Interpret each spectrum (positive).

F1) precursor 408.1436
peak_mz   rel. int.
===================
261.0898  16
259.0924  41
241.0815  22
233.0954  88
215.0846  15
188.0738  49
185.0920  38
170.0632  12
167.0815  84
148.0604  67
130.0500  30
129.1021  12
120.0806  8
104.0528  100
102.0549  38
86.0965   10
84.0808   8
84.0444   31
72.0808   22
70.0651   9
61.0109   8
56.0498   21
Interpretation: C15H26N3O8S+; most likely C15H25N3O8S as [M+H]+. No structure assigned. Confidence 0.98. Retention time: 106 s.
Assigned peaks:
  m/z 56.0498 C3H6N+
  m/z 61.0109 C2H5S+
  m/z 70.0651 C4H8N+
  m/z 72.0808 C4H10N+
  m/z 84.0444 C4H6NO+
  m/z 84.0808 C5H10N+
  m/z 86.0965 C5H12N+
  m/z 102.0549 C4H8NO2+
  m/z 104.0528 C4H10NS+
  m/z 120.0806 C8H10N+
  m/z 129.1021 C6H13N2O+
  m/z 130.0500 C5H8NO3+
  m/z 148.0604 C5H10NO4+
  m/z 167.0815 C8H11N2O2+
  m/z 170.0632 C8H12NOS+
  m/z 185.0920 C8H13N2O3+
  m/z 188.0738 C8H14NO2S+
  m/z 215.0846 C9H15N2O2S+ loss of C6H11NO6
  m/z 233.0954 C9H17N2O3S+ loss of C6H9NO5
  m/z 241.0815 C10H13N2O5+ loss of C5H13NO3S
  m/z 259.0924 C10H15N2O6+ loss of C5H11NO2S
  m/z 261.0898 C10H17N2O4S+ loss of C5H9NO4
Structure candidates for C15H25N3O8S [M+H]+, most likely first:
  Met-Glu-Glu, CSCCC(N)C(=O)NC(CCC(=O)O)C(=O)NC(CCC(=O)O)C(=O)O, p=45%
  not listed, p=55%

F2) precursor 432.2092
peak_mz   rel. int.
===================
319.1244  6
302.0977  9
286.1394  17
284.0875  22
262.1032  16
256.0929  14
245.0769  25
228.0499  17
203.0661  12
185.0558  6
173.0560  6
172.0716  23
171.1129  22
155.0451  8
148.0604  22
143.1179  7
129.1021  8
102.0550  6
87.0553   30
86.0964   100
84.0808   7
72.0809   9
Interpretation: C17H30N5O8+; most likely C17H29N5O8 as [M+H]+. No structure assigned. Confidence 0.98. Retention time: 106 s.
Assigned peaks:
  m/z 72.0809 C4H10N+
  m/z 84.0808 C5H10N+
  m/z 86.0964 C5H12N+
  m/z 87.0553 C3H7N2O+
  m/z 102.0550 C4H8NO2+
  m/z 129.1021 C6H13N2O+
  m/z 143.1179 C7H15N2O+
  m/z 148.0604 C5H10NO4+
  m/z 155.0451 C6H7N2O3+
  m/z 171.1129 C8H15N2O2+
  m/z 172.0716 C6H10N3O3+
  m/z 173.0560 C6H9N2O4+
  m/z 185.0558 C7H9N2O4+
  m/z 203.0661 C7H11N2O5+
  m/z 228.0499 C9H10NO6+
  m/z 245.0769 C9H13N2O6+ loss of C8H17N3O2
  m/z 256.0929 C10H14N3O5+ loss of C7H16N2O3
  m/z 262.1032 C9H16N3O6+ loss of C8H14N2O2
  m/z 284.0875 C11H14N3O6+ loss of C6H16N2O2
  m/z 286.1394 C12H20N3O5+ loss of C5H10N2O3
  m/z 302.0977 C11H16N3O7+ loss of C6H14N2O
  m/z 319.1244 C11H19N4O7+ loss of C6H11NO
Structure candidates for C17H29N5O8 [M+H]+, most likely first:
  CCC(C)C(N)C(=O)NCC(=O)NC(CC(N)=O)C(=O)NC(CCC(=O)O)C(=O)O (in silico), p=10%
  not listed, p=90%

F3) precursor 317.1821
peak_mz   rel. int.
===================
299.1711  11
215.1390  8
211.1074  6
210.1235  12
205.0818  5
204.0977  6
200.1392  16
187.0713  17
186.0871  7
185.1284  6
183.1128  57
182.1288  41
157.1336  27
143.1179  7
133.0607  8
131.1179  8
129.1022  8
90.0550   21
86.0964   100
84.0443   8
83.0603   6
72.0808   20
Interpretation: C13H25N4O5+; most likely C13H24N4O5 as [M+H]+. No structure assigned. Confidence 0.78. Retention time: 107 s.
Assigned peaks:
  m/z 72.0808 C4H10N+
  m/z 83.0603 C4H7N2+
  m/z 84.0443 C4H6NO+
  m/z 86.0964 C5H12N+
  m/z 90.0550 C3H8NO2+
  m/z 129.1022 C6H13N2O+ loss of C7H12N2O4
  m/z 131.1179 C6H15N2O+ loss of C7H10N2O4
  m/z 133.0607 C4H9N2O3+ loss of C9H16N2O2
  m/z 143.1179 C7H15N2O+ loss of C6H10N2O4
  m/z 157.1336 C8H17N2O+ loss of C5H8N2O4
  m/z 182.1288 C9H16N3O+ loss of C4H9NO4
  m/z 183.1128 C9H15N2O2+ loss of C4H10N2O3
  m/z 185.1284 C9H17N2O2+ loss of C4H8N2O3
  m/z 186.0871 C7H12N3O3+ loss of C6H13NO2
  m/z 187.0713 C7H11N2O4+ loss of C6H14N2O
  m/z 200.1392 C9H18N3O2+ loss of C4H7NO3
  m/z 204.0977 C7H14N3O4+ loss of C6H11NO
  m/z 205.0818 C7H13N2O5+ loss of C6H12N2
  m/z 210.1235 C10H16N3O2+ loss of C3H9NO3
  m/z 211.1074 C10H15N2O3+ loss of C3H10N2O2
  m/z 215.1390 C10H19N2O3+ loss of C3H6N2O2
  m/z 299.1711 C13H23N4O4+ loss of H2O
Structure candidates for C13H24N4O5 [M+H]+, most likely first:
  Leu-Asn-Ala, CC(C)CC(N)C(=O)NC(CC(N)=O)C(=O)NC(C)C(=O)O, p=11%
  Leu-Ala-Asn, CC(C)CC(N)C(=O)NC(C)C(=O)NC(CC(N)=O)C(=O)O, p=6%
  COC(=O)CNC(=O)C(CC(N)=O)NC(=O)C(N)CC(C)C (in silico), p=3%
  not listed, p=80%

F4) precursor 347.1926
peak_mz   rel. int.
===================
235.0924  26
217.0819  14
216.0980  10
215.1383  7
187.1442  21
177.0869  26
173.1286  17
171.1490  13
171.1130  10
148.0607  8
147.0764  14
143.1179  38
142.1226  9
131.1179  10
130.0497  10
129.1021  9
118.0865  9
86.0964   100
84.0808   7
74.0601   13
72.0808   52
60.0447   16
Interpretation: C14H27N4O6+; most likely C14H26N4O6 as [M+H]+. No structure assigned. Confidence 0.99. Retention time: 108 s.
Assigned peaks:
  m/z 60.0447 C2H6NO+
  m/z 72.0808 C4H10N+
  m/z 74.0601 C3H8NO+
  m/z 84.0808 C5H10N+
  m/z 86.0964 C5H12N+
  m/z 118.0865 C5H12NO2+
  m/z 129.1021 C6H13N2O+
  m/z 130.0497 C5H8NO3+
  m/z 131.1179 C6H15N2O+
  m/z 142.1226 C8H16NO+
  m/z 143.1179 C7H15N2O+
  m/z 147.0764 C5H11N2O3+
  m/z 148.0607 C5H10NO4+ loss of C9H17N3O2
  m/z 171.1130 C8H15N2O2+ loss of C6H12N2O4
  m/z 171.1490 C9H19N2O+ loss of C5H8N2O5
  m/z 173.1286 C8H17N2O2+ loss of C6H10N2O4
  m/z 177.0869 C6H13N2O4+ loss of C8H14N2O2
  m/z 187.1442 C9H19N2O2+ loss of C5H8N2O4
  m/z 215.1383 C10H19N2O3+ loss of C4H8N2O3
  m/z 216.0980 C8H14N3O4+ loss of C6H13NO2
  m/z 217.0819 C8H13N2O5+ loss of C6H14N2O
  m/z 235.0924 C8H15N2O6+ loss of C6H12N2

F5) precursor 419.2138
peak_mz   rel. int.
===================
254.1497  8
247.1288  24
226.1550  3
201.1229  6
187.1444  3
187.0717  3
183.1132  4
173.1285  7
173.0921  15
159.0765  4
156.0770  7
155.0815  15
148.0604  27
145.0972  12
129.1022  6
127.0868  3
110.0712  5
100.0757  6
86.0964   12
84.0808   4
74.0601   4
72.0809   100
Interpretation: C17H31N4O8+; most likely C17H30N4O8 as [M+H]+. No structure assigned. Confidence 0.99. Retention time: 110 s.
Assigned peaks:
  m/z 72.0809 C4H10N+
  m/z 86.0964 C5H12N+
  m/z 100.0757 C5H10NO+
  m/z 110.0712 C5H8N3+
  m/z 129.1022 C6H13N2O+
  m/z 145.0972 C6H13N2O2+
  m/z 148.0604 C5H10NO4+
  m/z 155.0815 C7H11N2O2+
  m/z 156.0770 C6H10N3O2+
  m/z 159.0765 C6H11N2O3+
  m/z 173.0921 C7H13N2O3+
  m/z 173.1285 C8H17N2O2+
  m/z 183.1132 C9H15N2O2+
  m/z 201.1229 C9H17N2O3+
  m/z 247.1288 C10H19N2O5+ loss of C7H12N2O3
  m/z 254.1497 C12H20N3O3+ loss of C5H11NO5

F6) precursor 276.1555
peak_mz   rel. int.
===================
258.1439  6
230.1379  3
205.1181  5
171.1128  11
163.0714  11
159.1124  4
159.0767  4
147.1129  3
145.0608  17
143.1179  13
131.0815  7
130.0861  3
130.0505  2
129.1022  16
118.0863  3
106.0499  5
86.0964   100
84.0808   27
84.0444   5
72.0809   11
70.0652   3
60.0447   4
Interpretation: C11H22N3O5+; most likely C11H21N3O5 as [M+H]+. No structure assigned. Confidence 0.96. Retention time: 110 s.
Assigned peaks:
  m/z 72.0809 C4H10N+
  m/z 84.0444 C4H6NO+ loss of C7H16N2O4
  m/z 84.0808 C5H10N+ loss of C6H12N2O5
  m/z 86.0964 C5H12N+ loss of C6H10N2O5
  m/z 106.0499 C3H8NO3+ loss of C8H14N2O2
  m/z 129.1022 C6H13N2O+ loss of C5H9NO4
  m/z 131.0815 C5H11N2O2+ loss of C6H11NO3
  m/z 143.1179 C7H15N2O+ loss of C4H7NO4
  m/z 145.0608 C5H9N2O3+ loss of C6H13NO2
  m/z 159.1124 C7H15N2O2+ loss of C4H7NO3
  m/z 163.0714 C5H11N2O4+ loss of C6H11NO
  m/z 171.1128 C8H15N2O2+ loss of C3H7NO3
  m/z 205.1181 C8H17N2O4+ loss of C3H5NO
  m/z 258.1439 C11H20N3O4+ loss of H2O

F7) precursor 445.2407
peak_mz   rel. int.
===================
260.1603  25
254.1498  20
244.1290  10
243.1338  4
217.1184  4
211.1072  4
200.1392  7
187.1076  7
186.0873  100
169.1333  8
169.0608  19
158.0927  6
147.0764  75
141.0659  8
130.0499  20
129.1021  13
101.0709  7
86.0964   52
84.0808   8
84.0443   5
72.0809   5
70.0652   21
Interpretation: C18H33N6O7+; most likely C18H32N6O7 as [M+H]+. No structure assigned. Likely class: Polypeptides. Confidence 0.98. Retention time: 111 s.
Assigned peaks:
  m/z 70.0652 C4H8N+
  m/z 72.0809 C4H10N+
  m/z 84.0443 C4H6NO+
  m/z 84.0808 C5H10N+
  m/z 86.0964 C5H12N+
  m/z 101.0709 C4H9N2O+
  m/z 129.1021 C6H13N2O+
  m/z 130.0499 C5H8NO3+
  m/z 141.0659 C6H9N2O2+
  m/z 147.0764 C5H11N2O3+
  m/z 158.0927 C6H12N3O2+
  m/z 169.0608 C7H9N2O3+
  m/z 169.1333 C9H17N2O+
  m/z 186.0873 C7H12N3O3+
  m/z 187.1076 C8H15N2O3+
  m/z 200.1392 C9H18N3O2+
  m/z 211.1072 C10H15N2O3+
  m/z 243.1338 C11H19N2O4+
  m/z 244.1290 C10H18N3O4+
  m/z 254.1498 C12H20N3O3+ loss of C6H13N3O4
  m/z 260.1603 C11H22N3O4+ loss of C7H11N3O3

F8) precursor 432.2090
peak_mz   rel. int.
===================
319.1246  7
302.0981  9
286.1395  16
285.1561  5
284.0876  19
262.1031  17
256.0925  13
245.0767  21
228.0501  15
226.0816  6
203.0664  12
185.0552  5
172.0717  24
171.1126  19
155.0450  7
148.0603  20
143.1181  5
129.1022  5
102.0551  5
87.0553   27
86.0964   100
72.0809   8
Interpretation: C17H30N5O8+; most likely C17H29N5O8 as [M+H]+. No structure assigned. Likely class: Polypeptides. Confidence 0.97. Retention time: 112 s.
Assigned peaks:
  m/z 72.0809 C4H10N+
  m/z 86.0964 C5H12N+
  m/z 87.0553 C3H7N2O+
  m/z 102.0551 C4H8NO2+
  m/z 129.1022 C6H13N2O+
  m/z 143.1181 C7H15N2O+
  m/z 148.0603 C5H10NO4+
  m/z 155.0450 C6H7N2O3+
  m/z 171.1126 C8H15N2O2+
  m/z 172.0717 C6H10N3O3+
  m/z 185.0552 C7H9N2O4+
  m/z 203.0664 C7H11N2O5+
  m/z 226.0816 C9H12N3O4+
  m/z 228.0501 C9H10NO6+
  m/z 245.0767 C9H13N2O6+ loss of C8H17N3O2
  m/z 256.0925 C10H14N3O5+ loss of C7H16N2O3
  m/z 262.1031 C9H16N3O6+ loss of C8H14N2O2
  m/z 284.0876 C11H14N3O6+ loss of C6H16N2O2
  m/z 285.1561 C12H21N4O4+ loss of C5H9NO4
  m/z 286.1395 C12H20N3O5+ loss of C5H10N2O3
  m/z 302.0981 C11H16N3O7+ loss of C6H14N2O
  m/z 319.1246 C11H19N4O7+ loss of C6H11NO
Structure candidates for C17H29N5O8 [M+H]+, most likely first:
  CCC(C)C(N)C(=O)NCC(=O)NC(CC(N)=O)C(=O)NC(CCC(=O)O)C(=O)O (in silico), p=10%
  not listed, p=90%

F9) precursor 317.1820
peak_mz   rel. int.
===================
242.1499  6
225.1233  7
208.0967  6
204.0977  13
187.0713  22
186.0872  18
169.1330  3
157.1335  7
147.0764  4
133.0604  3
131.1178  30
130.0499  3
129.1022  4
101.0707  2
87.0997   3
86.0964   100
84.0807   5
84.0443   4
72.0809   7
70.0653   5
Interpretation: C13H25N4O5+; most likely C13H24N4O5 as [M+H]+. No structure assigned. Confidence 0.95. Retention time: 113 s.
Assigned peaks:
  m/z 70.0653 C4H8N+
  m/z 72.0809 C4H10N+
  m/z 84.0443 C4H6NO+
  m/z 84.0807 C5H10N+
  m/z 86.0964 C5H12N+
  m/z 129.1022 C6H13N2O+ loss of C7H12N2O4
  m/z 131.1178 C6H15N2O+ loss of C7H10N2O4
  m/z 147.0764 C5H11N2O3+ loss of C8H14N2O2
  m/z 157.1335 C8H17N2O+ loss of C5H8N2O4
  m/z 186.0872 C7H12N3O3+ loss of C6H13NO2
  m/z 187.0713 C7H11N2O4+ loss of C6H14N2O
  m/z 204.0977 C7H14N3O4+ loss of C6H11NO
  m/z 208.0967 C11H14NO3+ loss of C2H11N3O2
  m/z 225.1233 C11H17N2O3+ loss of C2H8N2O2
  m/z 242.1499 C11H20N3O3+ loss of C2H5NO2

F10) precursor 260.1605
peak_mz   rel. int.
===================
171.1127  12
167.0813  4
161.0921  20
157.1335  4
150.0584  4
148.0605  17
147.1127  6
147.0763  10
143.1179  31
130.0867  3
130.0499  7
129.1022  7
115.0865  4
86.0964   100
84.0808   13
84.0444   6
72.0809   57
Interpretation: Ion formula C11H22N3O4+; adduct and structure open. Confidence 1.00. Retention time: 114 s.
Assigned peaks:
  m/z 72.0809 C4H10N+ loss of C7H12N2O4
  m/z 84.0444 C4H6NO+ loss of C7H16N2O3
  m/z 84.0808 C5H10N+ loss of C6H12N2O4
  m/z 86.0964 C5H12N+ loss of C6H10N2O4
  m/z 115.0865 C5H11N2O+ loss of C6H11NO3
  m/z 129.1022 C6H13N2O+ loss of C5H9NO3
  m/z 130.0499 C5H8NO3+ loss of C6H14N2O
  m/z 143.1179 C7H15N2O+ loss of C4H7NO3
  m/z 147.0763 C5H11N2O3+ loss of C6H11NO
  m/z 147.1127 C6H15N2O2+ loss of C5H7NO2
  m/z 148.0605 C5H10NO4+ loss of C6H12N2
  m/z 161.0921 C6H13N2O3+ loss of C5H9NO
  m/z 167.0813 C8H11N2O2+ loss of C3H11NO2
  m/z 171.1127 C8H15N2O2+ loss of C3H7NO2

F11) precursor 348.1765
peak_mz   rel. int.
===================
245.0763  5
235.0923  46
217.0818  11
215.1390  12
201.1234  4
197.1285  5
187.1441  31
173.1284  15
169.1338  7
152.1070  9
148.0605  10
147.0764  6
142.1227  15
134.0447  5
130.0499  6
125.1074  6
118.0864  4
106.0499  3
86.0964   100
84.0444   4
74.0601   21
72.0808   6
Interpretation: C14H26N3O7+; most likely C14H25N3O7 as [M+H]+. No structure assigned. Confidence 0.98. Retention time: 114 s.
Assigned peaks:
  m/z 72.0808 C4H10N+
  m/z 74.0601 C3H8NO+
  m/z 86.0964 C5H12N+
  m/z 125.1074 C7H13N2+
  m/z 130.0499 C5H8NO3+
  m/z 134.0447 C4H8NO4+
  m/z 142.1227 C8H16NO+
  m/z 147.0764 C5H11N2O3+
  m/z 148.0605 C5H10NO4+
  m/z 152.1070 C9H14NO+ loss of C5H12N2O6
  m/z 169.1338 C9H17N2O+ loss of C5H9NO6
  m/z 173.1284 C8H17N2O2+ loss of C6H9NO5
  m/z 187.1441 C9H19N2O2+ loss of C5H7NO5
  m/z 197.1285 C10H17N2O2+ loss of C4H9NO5
  m/z 201.1234 C9H17N2O3+ loss of C5H9NO4
  m/z 215.1390 C10H19N2O3+ loss of C4H7NO4
  m/z 217.0818 C8H13N2O5+ loss of C6H13NO2
  m/z 235.0923 C8H15N2O6+ loss of C6H11NO
  m/z 245.0763 C9H13N2O6+ loss of C5H13NO
Structure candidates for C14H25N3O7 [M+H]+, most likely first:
  Ile-Thr-Asp, CCC(C)C(N)C(=O)NC(C(=O)NC(CC(=O)O)C(=O)O)C(C)O, p=10%
  Leu-Thr-Asp, CC(C)CC(N)C(=O)NC(C(=O)NC(CC(=O)O)C(=O)O)C(C)O, p=7%
  not listed, p=83%

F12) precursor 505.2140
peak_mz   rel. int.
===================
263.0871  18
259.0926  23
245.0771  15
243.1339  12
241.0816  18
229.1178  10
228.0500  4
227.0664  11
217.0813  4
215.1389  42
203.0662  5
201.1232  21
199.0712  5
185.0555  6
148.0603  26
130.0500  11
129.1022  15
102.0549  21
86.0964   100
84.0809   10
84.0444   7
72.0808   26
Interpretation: Ion formula C20H33N4O11+; adduct and structure open. Confidence 1.00. Retention time: 114 s.
Assigned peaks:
  m/z 72.0808 C4H10N+
  m/z 84.0444 C4H6NO+
  m/z 84.0809 C5H10N+
  m/z 86.0964 C5H12N+
  m/z 102.0549 C4H8NO2+
  m/z 129.1022 C6H13N2O+
  m/z 130.0500 C5H8NO3+
  m/z 148.0603 C5H10NO4+
  m/z 185.0555 C7H9N2O4+
  m/z 199.0712 C8H11N2O4+
  m/z 201.1232 C9H17N2O3+
  m/z 203.0662 C7H11N2O5+
  m/z 215.1389 C10H19N2O3+
  m/z 217.0813 C8H13N2O5+
  m/z 227.0664 C9H11N2O5+
  m/z 228.0500 C9H10NO6+
  m/z 229.1178 C10H17N2O4+
  m/z 241.0816 C10H13N2O5+
  m/z 243.1339 C11H19N2O4+
  m/z 245.0771 C9H13N2O6+
  m/z 259.0926 C10H15N2O6+
  m/z 263.0871 C9H15N2O7+

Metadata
Study organism: Mammalia
Acquired on: Q Exactive
Preparation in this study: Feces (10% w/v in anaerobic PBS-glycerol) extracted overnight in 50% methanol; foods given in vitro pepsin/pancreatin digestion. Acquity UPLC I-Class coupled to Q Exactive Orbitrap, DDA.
Material: in vitro digested food
Method: LC-MS/MS, Q Exactive, DDA
Extract: 50% methanol
Data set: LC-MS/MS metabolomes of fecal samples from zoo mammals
